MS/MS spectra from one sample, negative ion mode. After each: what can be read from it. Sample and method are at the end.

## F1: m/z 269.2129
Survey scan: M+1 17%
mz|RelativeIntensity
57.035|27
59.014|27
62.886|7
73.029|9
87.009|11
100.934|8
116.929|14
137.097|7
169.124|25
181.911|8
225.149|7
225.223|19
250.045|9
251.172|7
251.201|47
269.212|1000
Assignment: Composition C16H29O3-; not identified further. Likely class: Fatty Acyls. Estimated probability 1.00. RT = 2.9 min Energy setting: 28.
Peak formulas, by exact mass: 57.035: C3H5O- | 59.014: C2H3O2- | 73.029: C3H5O2- | 87.009: C3H3O3- | 137.097: C9H13O- | 169.124: C10H17O2- | 225.149: C13H21O3- | 225.223: C15H29O- | 251.201: C16H27O2- | 269.212: C16H29O3- (precursor)

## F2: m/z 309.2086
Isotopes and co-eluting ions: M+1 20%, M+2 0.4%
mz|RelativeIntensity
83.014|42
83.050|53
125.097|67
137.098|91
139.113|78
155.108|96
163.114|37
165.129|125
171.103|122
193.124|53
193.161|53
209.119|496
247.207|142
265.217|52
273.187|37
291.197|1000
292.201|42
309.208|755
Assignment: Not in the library, but it fragments like FA 17:3;O offset by +30.0106 = +CH2O. Formula C18H30O4, [M-H]-. The formula is firmer than the structure. RT = 3.0 min Energy setting: 28.
Peak formulas, by exact mass: 165.129: C11H17O- | 193.161: C13H21O- | 209.119: C12H17O3- | 247.207: C17H27O- | 265.217: C17H29O2- | 291.197: C18H27O3- | 309.208: C18H29O4- (precursor)

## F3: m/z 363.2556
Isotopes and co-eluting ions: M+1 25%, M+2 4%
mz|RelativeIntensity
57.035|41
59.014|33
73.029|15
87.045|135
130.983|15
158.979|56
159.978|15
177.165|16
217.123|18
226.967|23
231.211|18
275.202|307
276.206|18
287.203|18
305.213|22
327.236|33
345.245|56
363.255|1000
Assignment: Composition C22H35O4-; not identified further. Estimated probability 0.97. RT = 3.0 min Energy setting: 28.
Peak formulas, by exact mass: 57.035: C3H5O- | 59.014: C2H3O2- | 73.029: C3H5O2- | 87.045: C4H7O2- | 177.165: C13H21- | 231.211: C17H27- | 275.202: C18H27O2- | 287.203: C19H27O2- | 305.213: C19H29O3- | 345.245: C22H33O3- | 363.255: C22H35O4- (precursor)

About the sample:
Source: Mus musculus
Acquired on: Thermo Q Exactive HF hybrid Orbitrap
Material: liver
Medium: standard chow diet
Dataset: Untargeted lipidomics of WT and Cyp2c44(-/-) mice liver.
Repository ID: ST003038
